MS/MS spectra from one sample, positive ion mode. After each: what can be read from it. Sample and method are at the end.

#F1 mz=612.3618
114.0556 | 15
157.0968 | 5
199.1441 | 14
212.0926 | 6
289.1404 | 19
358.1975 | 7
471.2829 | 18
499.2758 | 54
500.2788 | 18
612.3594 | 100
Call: Formula C29H49N5O9, ion [M+H]+. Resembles Destruxin Ed1 (CCC(C)C1NC(=O)C2CCCN2C(=O)C(CC(O)CO)OC(=O)CCNC(=O)C(C)N(C)C(=O)C(C(C)C)N(C)C1=O) but not peak for peak; possibly an isomer. (Peptidomimetics). It comes off at 363 s.
Annotated peaks: m/z 612.3594 C29H50N5O9+ (precursor) | m/z 499.2758 C23H39N4O8+ (loss of C6H11NO) | m/z 471.2829 C22H39N4O7+ (loss of C7H11NO2) | m/z 358.1975 C16H28N3O6+ | m/z 289.1404 C12H21N2O6+ | m/z 199.1441 C10H19N2O2+ | m/z 157.0968 C7H13N2O2+ | m/z 114.0556 C5H8NO2+

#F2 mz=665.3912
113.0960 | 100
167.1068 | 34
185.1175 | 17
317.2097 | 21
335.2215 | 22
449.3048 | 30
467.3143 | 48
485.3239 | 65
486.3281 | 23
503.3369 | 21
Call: Likely formula C36H56O11 ([M+H]+, ion C36H57O11+). Likely class: Steroids and steroid derivatives. Confidence 0.84. It comes off at 425 s.
Annotated peaks: m/z 503.3369 C30H47O6+ (loss of C6H10O5) | m/z 467.3143 C30H43O4+ (loss of C6H14O7) | m/z 335.2215 C20H31O4+ | m/z 185.1175 C10H17O3+ | m/z 167.1068 C10H15O2+ | m/z 113.0960 C7H13O+

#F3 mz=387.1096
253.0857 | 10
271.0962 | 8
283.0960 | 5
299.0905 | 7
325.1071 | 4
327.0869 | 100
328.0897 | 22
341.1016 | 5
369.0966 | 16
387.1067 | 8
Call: C20H18O8, seen as [M+H]+. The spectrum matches 2-[3-[3-hydroxy-4-(4-hydroxyphenyl)-2,5-dimethoxyphenyl]-5-oxo-2H-furan-2-yl]acetic acid, COc1cc(C2=CC(=O)OC2CC(=O)O)c(OC)c(O)c1-c1ccc(O)cc1 (MSI level 2). A positional isomer or stereoisomer could give the same spectrum. (Benzenoids / Benzene and substituted derivatives). It comes off at 329 s.
Annotated peaks: m/z 387.1067 C20H19O8+ (precursor) | m/z 369.0966 C20H17O7+ (loss of H2O) | m/z 341.1016 C19H17O6+ (loss of CH2O2) | m/z 327.0869 C18H15O6+ (*C1OC(=O)C=C1c1cc(OC)c(-c2ccc(O)cc2)c(O)c1OC) | m/z 325.1071 C19H17O5+ (loss of CH2O3) | m/z 299.0905 C17H15O5+ (loss of C3H4O3) | m/z 283.0960 C17H15O4+ (loss of C3H4O4) | m/z 271.0962 C16H15O4+ (loss of C4H4O4) | m/z 253.0857 C16H13O3+ (loss of C4H6O5)

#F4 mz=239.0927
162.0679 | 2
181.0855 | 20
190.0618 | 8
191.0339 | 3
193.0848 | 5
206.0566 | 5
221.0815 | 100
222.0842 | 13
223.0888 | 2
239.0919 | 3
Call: Likely formula C12H14O5 ([M+H]+, ion C12H15O5+). Confidence 0.89. It comes off at 323 s.
Annotated peaks: m/z 239.0919 C12H15O5+ (precursor) | m/z 221.0815 C12H13O4+ (loss of H2O) | m/z 181.0855 C10H13O3+ (loss of C2H2O2)
Chance of each structure for C12H14O5 [M+H]+: 2-oxo-3-(3,4,5-trimethoxyphenyl)propanal, COc1cc(CC(=O)C=O)cc(OC)c1OC, p=9% | 3,4,5-Trimethoxycinnamic acid, COc1cc(C=CC(=O)O)cc(OC)c1OC, p=8% | none of these, p=83%

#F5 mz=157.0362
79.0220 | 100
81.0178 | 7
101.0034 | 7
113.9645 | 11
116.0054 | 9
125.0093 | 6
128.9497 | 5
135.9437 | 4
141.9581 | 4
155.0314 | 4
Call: Composition C4H13O2S2+; not identified further. Confidence 0.97. It comes off at 384 s.
Annotated peaks: m/z 125.0093 C3H9OS2+ (loss of CH4O) | m/z 79.0220 C2H7OS+ (loss of C2H6OS)

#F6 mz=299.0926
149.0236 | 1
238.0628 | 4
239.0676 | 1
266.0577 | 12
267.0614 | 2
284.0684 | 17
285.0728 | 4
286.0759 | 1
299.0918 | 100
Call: Level 2: 5-hydroxy-6,7-dimethoxyflavone | C17H14O5 | [M+H]+ | COc1cc2oc(-c3ccccc3)cc(=O)c2c(O)c1OC. Compound class: Phenylpropanoids and polyketides > Flavonoids. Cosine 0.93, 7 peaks. It comes off at 425 s.
Annotated peaks: m/z 299.0918 C17H15O5+ (precursor) | m/z 284.0684 C16H12O5+• | m/z 266.0577 C16H10O4+• | m/z 238.0628 C15H10O3+•

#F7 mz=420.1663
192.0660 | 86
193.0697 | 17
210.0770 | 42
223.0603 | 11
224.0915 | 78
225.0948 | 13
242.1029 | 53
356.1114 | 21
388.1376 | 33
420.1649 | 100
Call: Likely formula C21H25NO8 ([M+H]+, ion C21H26NO8+). Likely class: Benzene and substituted derivatives. Confidence 0.99. It comes off at 349 s.
Annotated peaks: m/z 420.1649 C21H26NO8+ (precursor) | m/z 388.1376 C20H22NO7+ (loss of CH4O) | m/z 356.1114 C19H18NO6+ (loss of C2H8O2) | m/z 242.1029 C11H16NO5+ (loss of C10H10O3) | m/z 224.0915 C11H14NO4+ (loss of C10H12O4) | m/z 223.0603 C11H11O5+ (loss of C10H15NO3) | m/z 210.0770 C10H12NO4+ | m/z 192.0660 C10H10NO3+
Chance of each structure for C21H25NO8 [M+H]+: COC(=O)C1=C(C)N=C(C)C(C(=O)OC)C1c1cc(C(=O)OC)c(OC)cc1OC, p=11% | none of these, p=89%

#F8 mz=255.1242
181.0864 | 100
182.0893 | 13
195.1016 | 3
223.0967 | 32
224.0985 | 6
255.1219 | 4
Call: Likely formula C13H18O5 ([M+H]+, ion C13H19O5+). Confidence 0.96. It comes off at 415 s.
Annotated peaks: m/z 255.1219 C13H19O5+ (precursor) | m/z 223.0967 C12H15O4+ (loss of CH4O) | m/z 181.0864 C10H13O3+ (loss of C3H6O2)

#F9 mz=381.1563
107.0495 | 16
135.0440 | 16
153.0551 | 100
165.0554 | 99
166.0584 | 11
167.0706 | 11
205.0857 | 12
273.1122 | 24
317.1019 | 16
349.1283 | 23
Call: [M+H]+, C19H24O8, COC(=O)c1c(C)cc(OC2=C(C)C(=O)C(O)C(C)(OC)C2O)c(C)c1O, methyl 4-(4,6-dihydroxy-5-methoxy-2,5-dimethyl-3-oxocyclohexen-1-yl)oxy-2-hydroxy-3,6-dimethylbenzoate [level 2] The spectrum does not separate it from methyl 2-(4,5-dihydroxy-6-methoxy-3,6-dimethyl-2-oxocyclohex-3-en-1-yl)oxy-4-hydroxy-3,6-dimethylbenzoate (COC(=O)c1c(C)cc(O)c(C)c1OC1C(=O)C(C)=C(O)C(O)C1(C)OC). Compound class: Benzenoids / Benzene and substituted derivatives. It comes off at 337 s.
Annotated peaks: m/z 349.1283 C18H21O7+ (loss of CH4O) | m/z 317.1019 C17H17O6+ (loss of C2H8O2) | m/z 273.1122 C16H17O4+ (loss of C3H8O4) | m/z 205.0857 C12H13O3+ (loss of C7H12O5) | m/z 167.0706 C9H11O3+ | m/z 165.0554 C9H9O3+ | m/z 153.0551 C8H9O3+ | m/z 135.0440 C8H7O2+ | m/z 107.0495 C7H7O+

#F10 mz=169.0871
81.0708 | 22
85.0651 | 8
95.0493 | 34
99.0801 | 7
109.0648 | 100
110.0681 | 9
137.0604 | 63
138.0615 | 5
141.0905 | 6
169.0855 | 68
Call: Composition C9H13O3+; not identified further. Confidence 0.99. It comes off at 301 s.
Annotated peaks: m/z 169.0855 C9H13O3+ (precursor) | m/z 141.0905 C8H13O2+ (loss of CO) | m/z 137.0604 C8H9O2+ (loss of CH4O) | m/z 109.0648 C7H9O+ (loss of C2H4O2) | m/z 99.0801 C6H11O+ (loss of C3H2O2) | m/z 95.0493 C6H7O+ (loss of C3H6O2) | m/z 85.0651 C5H9O+ (loss of C4H4O2) | m/z 81.0708 C6H9+ (loss of C3H4O3)

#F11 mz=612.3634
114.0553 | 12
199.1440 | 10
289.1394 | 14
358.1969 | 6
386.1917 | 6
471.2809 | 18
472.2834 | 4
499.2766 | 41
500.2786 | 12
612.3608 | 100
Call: C29H49N5O9, [M+H]+: Destruxin Ed1 or an isomer (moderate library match). CCC(C)C1NC(=O)C2CCCN2C(=O)C(CC(O)CO)OC(=O)CCNC(=O)C(C)N(C)C(=O)C(C(C)C)N(C)C1=O. Compound class: Organic acids and derivatives / Peptidomimetics. It comes off at 368 s.
Annotated peaks: m/z 612.3608 C29H50N5O9+ (precursor) | m/z 499.2766 C23H39N4O8+ (loss of C6H11NO) | m/z 471.2809 C22H39N4O7+ (loss of C7H11NO2) | m/z 358.1969 C16H28N3O6+ | m/z 289.1394 C12H21N2O6+ | m/z 199.1440 C10H19N2O2+ | m/z 114.0553 C5H8NO2+

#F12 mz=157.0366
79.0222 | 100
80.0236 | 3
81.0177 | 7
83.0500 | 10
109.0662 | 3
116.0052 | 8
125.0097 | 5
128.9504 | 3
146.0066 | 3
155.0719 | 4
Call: Composition C4H13O2S2+; not identified further. Confidence 0.97. It comes off at 303 s.
Annotated peaks: m/z 125.0097 C3H9OS2+ (loss of CH4O) | m/z 79.0222 C2H7OS+ (loss of C2H6OS)

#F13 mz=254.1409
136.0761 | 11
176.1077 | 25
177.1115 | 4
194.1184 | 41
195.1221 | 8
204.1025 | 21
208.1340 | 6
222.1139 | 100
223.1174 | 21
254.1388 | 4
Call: Likely formula C13H19NO4 ([M+H]+, ion C13H20NO4+). Confidence 1.00. It comes off at 333 s.
Annotated peaks: m/z 254.1388 C13H20NO4+ (precursor) | m/z 222.1139 C12H16NO3+ (loss of CH4O) | m/z 208.1340 C12H18NO2+ (loss of CH2O2) | m/z 204.1025 C12H14NO2+ (loss of CH6O2) | m/z 194.1184 C11H16NO2+ (loss of C2H4O2) | m/z 176.1077 C11H14NO+ (loss of C2H6O3) | m/z 136.0761 C8H10NO+ (loss of C5H10O3)

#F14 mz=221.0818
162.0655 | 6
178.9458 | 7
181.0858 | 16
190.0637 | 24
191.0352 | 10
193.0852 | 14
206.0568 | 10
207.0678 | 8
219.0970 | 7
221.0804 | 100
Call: Composition C12H13O4+; not identified further. Confidence 1.00. It comes off at 324 s.
Annotated peaks: m/z 221.0804 C12H13O4+ (precursor) | m/z 206.0568 C11H10O4+• | m/z 193.0852 C11H13O3+ (loss of CO) | m/z 191.0352 C10H7O4+ (loss of C2H6) | m/z 190.0637 C11H10O3+•
Chance of each structure for C12H14O5 [M+H-H2O]+: 3,4,5-Trimethoxycinnamic acid, COc1cc(C=CC(=O)O)cc(OC)c1OC, p=11% | none of these, p=89%

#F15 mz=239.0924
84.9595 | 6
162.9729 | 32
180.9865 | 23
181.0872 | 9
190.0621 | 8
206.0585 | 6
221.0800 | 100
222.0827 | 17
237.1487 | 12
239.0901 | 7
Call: Likely formula C12H14O5 ([M+H]+, ion C12H15O5+). Confidence 0.90. It comes off at 348 s.
Annotated peaks: m/z 239.0901 C12H15O5+ (precursor) | m/z 221.0800 C12H13O4+ (loss of H2O) | m/z 181.0872 C10H13O3+ (loss of C2H2O2)
Chance of each structure for C12H14O5 [M+H]+: 3,4,5-Trimethoxycinnamic acid, COc1cc(C=CC(=O)O)cc(OC)c1OC, p=28% | 2, 3, 4-Trimethoxycinnamate, COc1ccc(C=CC(=O)O)c(OC)c1OC, p=5% | COc1cc2c(c(O)c1OC)C(=O)OC(C)C2, p=4% | none of these, p=63%

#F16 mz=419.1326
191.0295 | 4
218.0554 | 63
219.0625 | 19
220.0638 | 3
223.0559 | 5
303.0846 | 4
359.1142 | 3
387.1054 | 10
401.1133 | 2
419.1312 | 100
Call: Likely formula C19H24O9 ([M+Na]+, ion C19H24NaO9+). Likely class: Benzene and substituted derivatives. Confidence 0.95. It comes off at 321 s.
Annotated peaks: m/z 419.1312 C19H24NaO9+ (precursor) | m/z 387.1054 C18H20NaO8+ (loss of CH4O) | m/z 359.1142 C19H19O7+ (loss of H5NaO2) | m/z 303.0846 C14H16NaO6+ (loss of C5H8O3) | m/z 219.0625 C10H12NaO4+ | m/z 218.0554 C10H11NaO4+•

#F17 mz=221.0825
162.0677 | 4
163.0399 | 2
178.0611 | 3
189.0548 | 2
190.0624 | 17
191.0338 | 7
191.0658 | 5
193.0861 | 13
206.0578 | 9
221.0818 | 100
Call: Composition C12H13O4+; not identified further. Likely class: Cinnamic acids and derivatives. Confidence 1.00. It comes off at 345 s.
Annotated peaks: m/z 221.0818 C12H13O4+ (precursor) | m/z 206.0578 C11H10O4+• | m/z 193.0861 C11H13O3+ (loss of CO) | m/z 191.0338 C10H7O4+ (loss of C2H6) | m/z 190.0624 C11H10O3+• | m/z 189.0548 C11H9O3+ (loss of CH4O) | m/z 163.0399 C9H7O3+ (loss of C3H6O) | m/z 162.0677 C10H10O2+•

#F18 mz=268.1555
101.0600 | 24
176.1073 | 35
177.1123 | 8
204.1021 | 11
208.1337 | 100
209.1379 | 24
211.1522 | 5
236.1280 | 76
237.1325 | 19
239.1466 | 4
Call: Likely formula C14H21NO4 ([M+H]+, ion C14H22NO4+). Confidence 0.98. It comes off at 421 s.
Annotated peaks: m/z 236.1280 C13H18NO3+ (loss of CH4O) | m/z 208.1337 C12H18NO2+ (loss of C2H4O2) | m/z 204.1021 C12H14NO2+ (loss of C2H8O2) | m/z 176.1073 C11H14NO+ (loss of C3H8O3) | m/z 101.0600 C5H9O2+ (loss of C9H13NO2)

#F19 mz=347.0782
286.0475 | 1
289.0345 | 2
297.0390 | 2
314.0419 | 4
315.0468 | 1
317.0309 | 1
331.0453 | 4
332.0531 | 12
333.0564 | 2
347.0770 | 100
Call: Likely formula C17H14O8 ([M+H]+, ion C17H15O8+). Likely class: Flavonoids. Confidence 1.00. It comes off at 373 s.
Annotated peaks: m/z 347.0770 C17H15O8+ (precursor) | m/z 332.0531 C16H12O8+• | m/z 331.0453 C16H11O8+ (loss of CH4) | m/z 317.0309 C15H9O8+ (loss of C2H6) | m/z 314.0419 C16H10O7+• | m/z 297.0390 C16H9O6+ (loss of CH6O2) | m/z 289.0345 C14H9O7+ (loss of C3H6O)
Chance of each structure for C17H14O8 [M+H]+: Axillarin, COc1c(O)cc2oc(-c3ccc(O)c(O)c3)c(OC)c(=O)c2c1O, p=30% | none of these, p=70%

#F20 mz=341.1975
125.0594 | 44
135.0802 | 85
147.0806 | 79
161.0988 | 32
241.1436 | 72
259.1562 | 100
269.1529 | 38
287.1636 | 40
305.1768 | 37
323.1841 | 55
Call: Tentative composition C18H29O6+. Confidence 0.85. It comes off at 300 s.
Annotated peaks: m/z 323.1841 C18H27O5+ (loss of H2O) | m/z 305.1768 C18H25O4+ (loss of 2 H2O) | m/z 287.1636 C18H23O3+ (loss of 3 H2O) | m/z 269.1529 C18H21O2+ (loss of H8O4) | m/z 259.1562 C13H23O5+ (loss of C5H6O) | m/z 241.1436 C13H21O4+ (loss of C5H8O2) | m/z 147.0806 C10H11O+ (loss of C8H18O5) | m/z 135.0802 C9H11O+ | m/z 125.0594 C7H9O2+

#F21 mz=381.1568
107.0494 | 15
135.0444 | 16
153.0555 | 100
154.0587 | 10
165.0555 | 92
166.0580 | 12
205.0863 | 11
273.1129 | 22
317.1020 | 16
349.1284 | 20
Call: C19H24O8, seen as [M+H]+. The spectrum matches methyl 4-(4,6-dihydroxy-5-methoxy-2,5-dimethyl-3-oxocyclohexen-1-yl)oxy-2-hydroxy-3,6-dimethylbenzoate, COC(=O)c1c(C)cc(OC2=C(C)C(=O)C(O)C(C)(OC)C2O)c(C)c1O (MSI level 2). The spectrum does not separate it from methyl 2-(4,5-dihydroxy-6-methoxy-3,6-dimethyl-2-oxocyclohex-3-en-1-yl)oxy-4-hydroxy-3,6-dimethylbenzoate (COC(=O)c1c(C)cc(O)c(C)c1OC1C(=O)C(C)=C(O)C(O)C1(C)OC). (Benzenoids / Benzene and substituted derivatives). It comes off at 335 s.
Annotated peaks: m/z 349.1284 C18H21O7+ (loss of CH4O) | m/z 317.1020 C17H17O6+ (loss of C2H8O2) | m/z 273.1129 C16H17O4+ (loss of C3H8O4) | m/z 205.0863 C12H13O3+ (loss of C7H12O5) | m/z 165.0555 C9H9O3+ | m/z 153.0555 C8H9O3+ | m/z 135.0444 C8H7O2+ | m/z 107.0494 C7H7O+

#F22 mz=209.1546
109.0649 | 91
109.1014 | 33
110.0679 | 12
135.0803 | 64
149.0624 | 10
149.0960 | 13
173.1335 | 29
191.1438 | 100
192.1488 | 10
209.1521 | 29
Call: Composition C13H21O2+; not identified further. Confidence 1.00. It comes off at 360 s.
Annotated peaks: m/z 209.1521 C13H21O2+ (precursor) | m/z 191.1438 C13H19O+ (loss of H2O) | m/z 173.1335 C13H17+ (loss of 2 H2O) | m/z 149.0960 C10H13O+ (loss of C3H8O) | m/z 135.0803 C9H11O+ (loss of C4H10O) | m/z 109.1014 C8H13+ (loss of C5H8O2) | m/z 109.0649 C7H9O+ (loss of C6H12O)

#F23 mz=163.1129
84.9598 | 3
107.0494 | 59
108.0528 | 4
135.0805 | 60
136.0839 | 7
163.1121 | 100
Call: Composition C11H15O+; not identified further. Confidence 1.00. It comes off at 417 s.
Annotated peaks: m/z 163.1121 C11H15O+ (precursor) | m/z 135.0805 C9H11O+ (loss of C2H4) | m/z 107.0494 C7H7O+ (loss of C4H8)
Chance of each structure for C11H16O2 [M+H-H2O]+: 1-(4-ethoxyphenyl)propan-1-ol, CCOc1ccc(C(O)CC)cc1, p=18% | none of these, p=82%

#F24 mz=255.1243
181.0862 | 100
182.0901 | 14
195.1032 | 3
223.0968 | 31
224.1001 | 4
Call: Likely formula C13H18O5 ([M+H]+, ion C13H19O5+). Confidence 0.96. It comes off at 413 s.
Annotated peaks: m/z 223.0968 C12H15O4+ (loss of CH4O) | m/z 181.0862 C10H13O3+ (loss of C3H6O2)

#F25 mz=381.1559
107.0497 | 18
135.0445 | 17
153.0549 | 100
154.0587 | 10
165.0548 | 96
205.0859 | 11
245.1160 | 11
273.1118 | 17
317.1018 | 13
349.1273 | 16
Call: C19H24O8, seen as [M+H]+. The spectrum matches methyl 4-(4,6-dihydroxy-5-methoxy-2,5-dimethyl-3-oxocyclohexen-1-yl)oxy-2-hydroxy-3,6-dimethylbenzoate, COC(=O)c1c(C)cc(OC2=C(C)C(=O)C(O)C(C)(OC)C2O)c(C)c1O (MSI level 2). Could also be methyl 2-(4,5-dihydroxy-6-methoxy-3,6-dimethyl-2-oxocyclohex-3-en-1-yl)oxy-4-hydroxy-3,6-dimethylbenzoate (COC(=O)c1c(C)cc(O)c(C)c1OC1C(=O)C(C)=C(O)C(O)C1(C)OC). Class: Benzenoids > Benzene and substituted derivatives. It comes off at 340 s.
Annotated peaks: m/z 349.1273 C18H21O7+ (loss of CH4O) | m/z 317.1018 C17H17O6+ (loss of C2H8O2) | m/z 273.1118 C16H17O4+ (loss of C3H8O4) | m/z 205.0859 C12H13O3+ (loss of C7H12O5) | m/z 165.0548 C9H9O3+ | m/z 153.0549 C8H9O3+ | m/z 135.0445 C8H7O2+ | m/z 107.0497 C7H7O+

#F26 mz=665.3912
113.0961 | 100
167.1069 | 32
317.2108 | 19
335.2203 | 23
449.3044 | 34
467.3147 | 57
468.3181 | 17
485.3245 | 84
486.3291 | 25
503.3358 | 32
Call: Composition C36H57O11+; not identified further. Likely class: Steroids and steroid derivatives. Confidence 1.00. It comes off at 427 s.
Annotated peaks: m/z 503.3358 C30H47O6+ (loss of C6H10O5) | m/z 485.3245 C30H45O5+ (loss of C6H12O6) | m/z 467.3147 C30H43O4+ (loss of C6H14O7) | m/z 317.2108 C20H29O3+ | m/z 167.1069 C10H15O2+ | m/z 113.0961 C7H13O+

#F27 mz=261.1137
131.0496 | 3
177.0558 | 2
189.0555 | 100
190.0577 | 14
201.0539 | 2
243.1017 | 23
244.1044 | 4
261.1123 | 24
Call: Composition C15H17O4+; not identified further. Likely class: Coumarins and derivatives. Confidence 1.00. It comes off at 398 s.
Annotated peaks: m/z 261.1123 C15H17O4+ (precursor) | m/z 243.1017 C15H15O3+ (loss of H2O) | m/z 189.0555 C11H9O3+ (loss of C4H8O)

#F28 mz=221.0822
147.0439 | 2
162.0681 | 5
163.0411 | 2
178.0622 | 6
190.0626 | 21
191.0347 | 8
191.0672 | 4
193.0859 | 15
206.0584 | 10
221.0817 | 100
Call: Composition C12H13O4+; not identified further. Likely class: Cinnamic acids and derivatives. Confidence 1.00. It comes off at 343 s.
Annotated peaks: m/z 221.0817 C12H13O4+ (precursor) | m/z 206.0584 C11H10O4+• | m/z 193.0859 C11H13O3+ (loss of CO) | m/z 191.0347 C10H7O4+ (loss of C2H6) | m/z 190.0626 C11H10O3+• | m/z 178.0622 C10H10O3+• | m/z 162.0681 C10H10O2+• | m/z 147.0439 C9H7O2+ (loss of C3H6O2)

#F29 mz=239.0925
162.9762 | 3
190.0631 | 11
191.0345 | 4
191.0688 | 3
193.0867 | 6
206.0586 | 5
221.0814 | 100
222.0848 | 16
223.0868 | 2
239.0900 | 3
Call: Likely formula C12H14O5 ([M+H]+, ion C12H15O5+). Confidence 0.90. It comes off at 342 s.
Annotated peaks: m/z 239.0900 C12H15O5+ (precursor) | m/z 221.0814 C12H13O4+ (loss of H2O) | m/z 193.0867 C11H13O3+ (loss of CH2O2) | m/z 191.0345 C10H7O4+ (loss of C2H8O) | m/z 190.0631 C11H10O3+•

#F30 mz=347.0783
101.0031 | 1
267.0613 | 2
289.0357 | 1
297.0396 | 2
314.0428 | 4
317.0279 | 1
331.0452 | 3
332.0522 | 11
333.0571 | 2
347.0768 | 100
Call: Likely formula C17H14O8 ([M+H]+, ion C17H15O8+). Likely class: Flavonoids. Confidence 0.98. It comes off at 377 s.
Annotated peaks: m/z 347.0768 C17H15O8+ (precursor) | m/z 332.0522 C16H12O8+• | m/z 331.0452 C16H11O8+ (loss of CH4) | m/z 317.0279 C15H9O8+ (loss of C2H6) | m/z 314.0428 C16H10O7+• | m/z 297.0396 C16H9O6+ (loss of CH6O2) | m/z 289.0357 C14H9O7+ (loss of C3H6O)
Chance of each structure for C17H14O8 [M+H]+: Axillarin, COc1c(O)cc2oc(-c3ccc(O)c(O)c3)c(OC)c(=O)c2c1O, p=30% | none of these, p=70%

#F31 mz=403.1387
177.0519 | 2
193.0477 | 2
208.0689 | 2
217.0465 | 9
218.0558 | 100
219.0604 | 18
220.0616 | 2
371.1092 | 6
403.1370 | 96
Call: Composition C19H24NaO8+; not identified further. Likely class: Benzene and substituted derivatives. Confidence 1.00. It comes off at 336 s.
Annotated peaks: m/z 403.1370 C19H24NaO8+ (precursor) | m/z 371.1092 C18H20NaO7+ (loss of CH4O) | m/z 218.0558 C10H11NaO4+• | m/z 217.0465 C10H10NaO4+ (loss of C9H14O4)

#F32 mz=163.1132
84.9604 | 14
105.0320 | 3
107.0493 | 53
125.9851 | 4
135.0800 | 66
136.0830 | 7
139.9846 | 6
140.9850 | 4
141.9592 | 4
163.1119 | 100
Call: Composition C11H15O+; not identified further. Confidence 0.99. It comes off at 420 s.
Annotated peaks: m/z 163.1119 C11H15O+ (precursor) | m/z 135.0800 C9H11O+ (loss of C2H4) | m/z 107.0493 C7H7O+ (loss of C4H8)

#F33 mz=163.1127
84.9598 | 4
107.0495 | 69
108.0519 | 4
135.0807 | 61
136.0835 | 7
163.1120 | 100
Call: Composition C11H15O+; not identified further. Confidence 1.00. It comes off at 416 s.
Annotated peaks: m/z 163.1120 C11H15O+ (precursor) | m/z 135.0807 C9H11O+ (loss of C2H4) | m/z 107.0495 C7H7O+ (loss of C4H8)
Chance of each structure for C11H16O2 [M+H-H2O]+: 1-(4-ethoxyphenyl)propan-1-ol, CCOc1ccc(C(O)CC)cc1, p=18% | none of these, p=82%

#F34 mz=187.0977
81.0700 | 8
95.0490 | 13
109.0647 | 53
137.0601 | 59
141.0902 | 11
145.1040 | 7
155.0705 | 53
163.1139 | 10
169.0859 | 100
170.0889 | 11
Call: Likely formula C9H14O4 ([M+H]+, ion C9H15O4+). Confidence 0.93. It comes off at 301 s.
Annotated peaks: m/z 169.0859 C9H13O3+ (loss of H2O) | m/z 155.0705 C8H11O3+ (loss of CH4O) | m/z 137.0601 C8H9O2+ (loss of CH6O2) | m/z 109.0647 C7H9O+ (loss of C2H6O3) | m/z 95.0490 C6H7O+ (loss of C3H8O3) | m/z 81.0700 C6H9+ (loss of C3H6O4)

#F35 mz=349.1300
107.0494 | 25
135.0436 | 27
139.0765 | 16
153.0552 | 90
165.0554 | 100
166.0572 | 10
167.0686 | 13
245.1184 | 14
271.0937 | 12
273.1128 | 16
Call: Likely formula C18H20O7 ([M+H]+, ion C18H21O7+). Confidence 0.95. It comes off at 338 s.
Annotated peaks: m/z 273.1128 C16H17O4+ (loss of C2H4O3) | m/z 245.1184 C15H17O3+ (loss of C3H4O4) | m/z 165.0554 C9H9O3+ (loss of C9H12O4) | m/z 153.0552 C8H9O3+ (loss of C10H12O4) | m/z 139.0765 C8H11O2+ | m/z 135.0436 C8H7O2+ | m/z 107.0494 C7H7O+
Chance of each structure: COC1(C)C(O)C(=O)C(C)=C2Oc3c(C)c(O)cc(C)c3C(=O)OC21 as [M+H]+, p=6% | Roseopurpurin A, COC1(C)C(O)C(O)=C(C)C(=O)C1Oc1c(C)c(O)cc(C)c1C(=O)O as [M+H-H2O]+, p=5% | Roseopurpurin C, COC1(C)C(O)C(=O)C(C)=C2OC(=O)c3c(C)cc(O)c(C)c3OC21 as [M+H]+, p=5% | none of these, p=84%

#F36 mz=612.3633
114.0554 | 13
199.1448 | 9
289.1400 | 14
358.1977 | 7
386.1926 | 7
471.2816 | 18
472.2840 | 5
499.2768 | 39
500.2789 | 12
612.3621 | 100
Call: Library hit: Destruxin Ed1; C29H49N5O9; [M+H]+; CCC(C)C1NC(=O)C2CCCN2C(=O)C(CC(O)CO)OC(=O)CCNC(=O)C(C)N(C)C(=O)C(C(C)C)N(C)C1=O. No standard was run, so an isomer is possible. (Organic acids and derivatives / Peptidomimetics). It comes off at 367 s.
Annotated peaks: m/z 612.3621 C29H50N5O9+ (precursor) | m/z 499.2768 C23H39N4O8+ (loss of C6H11NO) | m/z 471.2816 C22H39N4O7+ (loss of C7H11NO2) | m/z 386.1926 C17H28N3O7+ | m/z 358.1977 C16H28N3O6+ | m/z 289.1400 C12H21N2O6+ | m/z 199.1448 C10H19N2O2+ | m/z 114.0554 C5H8NO2+

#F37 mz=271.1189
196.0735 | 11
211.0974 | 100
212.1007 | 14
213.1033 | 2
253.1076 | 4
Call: Likely formula C13H18O6 ([M+H]+, ion C13H19O6+). Likely class: Phenylpropanoic acids. Confidence 0.98. It comes off at 346 s.
Annotated peaks: m/z 211.0974 C11H15O4+ (loss of C2H4O2) | m/z 196.0735 C10H12O4+•
Chance of each structure for C13H18O6 [M+H]+: COc1cc(CCC(=O)O)c(OC)c(OC)c1OC (in silico), p=14% | none of these, p=86%

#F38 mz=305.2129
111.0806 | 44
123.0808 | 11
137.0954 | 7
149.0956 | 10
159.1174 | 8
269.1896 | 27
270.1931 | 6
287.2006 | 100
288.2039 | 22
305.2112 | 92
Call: Likely formula C19H28O3 ([M+H]+, ion C19H29O3+). Confidence 0.97. It comes off at 410 s.
Annotated peaks: m/z 305.2112 C19H29O3+ (precursor) | m/z 287.2006 C19H27O2+ (loss of H2O) | m/z 269.1896 C19H25O+ (loss of 2 H2O) | m/z 159.1174 C12H15+ (loss of C7H14O3) | m/z 149.0956 C10H13O+ (loss of C9H16O2) | m/z 123.0808 C8H11O+ (loss of C11H18O2) | m/z 111.0806 C7H11O+ (loss of C12H18O2)
Chance of each structure for C19H28O3 [M+H]+: CC1=C2CCC34CC(CCC3C2(C)CCC1=O)C(O)(CO)C4, p=35% | none of these, p=65%

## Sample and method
Mass spectrometer: Maxis II HD Bruker q-TOF
Sample metadata: material: NIH natural products library plate 15; method: filtering window 7 Da
Title: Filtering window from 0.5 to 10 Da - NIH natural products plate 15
